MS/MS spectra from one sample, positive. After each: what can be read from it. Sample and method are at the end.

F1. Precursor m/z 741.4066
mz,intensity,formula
73.0292,12,C3H5O2+
85.0288,14,C4H5O2+
115.0392,9,C5H7O3+
131.0704,10,C6H11O3+
133.0496,9,C5H9O4+
251.1797,10,C19H23+
269.1898,57,C19H25O+
287.2006,64,C19H27O2+
429.3001,34,C27H41O4+
447.3104,100,C27H43O5+
Annotation?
Likely formula C38H60O14 ([M+H]+, ion C38H61O14+). Class: Steroids and steroid derivatives. Estimated probability 0.96. Retention time: 5.5 min.

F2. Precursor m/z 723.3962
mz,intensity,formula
69.0706,15,C5H9+
73.0290,21,C3H5O2+
85.0290,16,C4H5O2+
97.0289,13,C5H5O2+
115.0393,16,C5H7O3+
115.0755,23,C6H11O2+
133.0494,16,C5H9O4+
167.1064,18,C10H15O2+
285.1850,63,C19H25O2+
429.2999,100,C27H41O4+
Which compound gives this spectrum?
Likely formula C38H58O13 ([M+H]+, ion C38H59O13+). Class: Steroids and steroid derivatives. Estimated probability 0.97. Retention time: 5.6 min.

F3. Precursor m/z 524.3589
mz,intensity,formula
58.0742,5,
111.8583,6,
334.7150,12,
334.7519,14,
425.2685,21,C27H37O4+ (loss of C2H13NO3)
443.2790,100,C27H39O5+ (loss of C2H11NO2)
461.2899,94,C27H41O6+ (loss of C2H9NO)
Which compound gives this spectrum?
Likely formula C29H46O7 ([M+NH4]+, ion C29H50NO7+). Class: Steroids and steroid derivatives. Estimated probability 0.96. Retention time: 5.6 min.

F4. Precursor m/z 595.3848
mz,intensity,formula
69.0705,5,C5H9+
85.0289,6,C4H5O2+
115.0756,10,C6H11O2+
167.1067,6,C10H15O2+
253.1949,21,C19H25+
271.2054,100,C19H27O+
283.2415,4,C21H31+
289.2159,32,C19H29O2+
433.3311,35,C27H45O4+ (loss of C6H10O5)
595.3835,5,C33H55O9+ precursor
What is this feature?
Likely formula C33H54O9 ([M+H]+, ion C33H55O9+). Class: Steroids and steroid derivatives. Estimated probability 0.92. Retention time: 5.6 min.

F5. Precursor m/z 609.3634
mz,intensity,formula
85.0289,8,C4H5O2+
91.0395,8,C3H7O3+
131.0703,17,C6H11O3+
251.1793,12,C19H23+
269.1898,90,C19H25O+
287.2004,85,C19H27O2+
299.2370,10,C21H31O+
411.2890,8,C27H39O3+ (loss of C6H14O7)
429.2998,30,C27H41O4+ (loss of C6H12O6)
447.3102,100,C27H43O5+ (loss of C6H10O5)
What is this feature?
Likely formula C33H52O10 ([M+H]+, ion C33H53O10+). Class: Steroids and steroid derivatives. Estimated probability 0.86. Retention time: 5.7 min.

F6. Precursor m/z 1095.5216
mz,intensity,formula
85.0290,8,C4H5O2+
131.0706,5,C6H11O3+
145.0496,14,C6H9O4+
163.0602,9,C6H11O5+
269.1899,31,C19H25O+
287.2005,39,C19H27O2+
411.2871,4,
429.3000,27,C27H41O4+
447.3104,100,C27H43O5+
609.3668,5,C33H53O10+
Best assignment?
The ion is C51H83O25+. Class: Steroids and steroid derivatives. Estimated probability 0.99. Retention time: 5.7 min.

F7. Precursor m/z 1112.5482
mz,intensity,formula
85.0289,8,C4H5O2+
127.0394,5,C6H7O3+
145.0494,12,C6H9O4+
163.0601,8,C6H11O5+
269.1897,15,C19H25O+
287.2002,23,C19H27O2+
325.1124,6,C12H21O10+
429.2995,22,C27H41O4+
447.3102,100,C27H43O5+
609.3641,10,
Annotation?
Likely formula C51H82O25 ([M+NH4]+, ion C51H86NO25+). Class: Steroids and steroid derivatives. Estimated probability 0.99. Retention time: 5.7 min.

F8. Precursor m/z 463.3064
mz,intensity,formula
85.0653,4,C5H9O+
207.0995,3,
334.7214,5,
334.7624,4,
391.2628,5,C27H35O2+ (loss of H8O4)
409.2728,10,C27H37O3+ (loss of 3 H2O)
427.2835,20,C27H39O4+ (loss of 2 H2O)
445.2949,73,C27H41O5+ (loss of H2O)
452.8750,2,
463.3056,100,C27H43O6+ precursor
Which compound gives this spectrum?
The ion is C27H43O6+. Class: Steroids and steroid derivatives. Estimated probability 0.96. Retention time: 5.8 min.

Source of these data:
Organism: Allium sativum
MS platform: Orbitrap Fusion
Setting: botanical garden, adult live plants
Material: stem
Study: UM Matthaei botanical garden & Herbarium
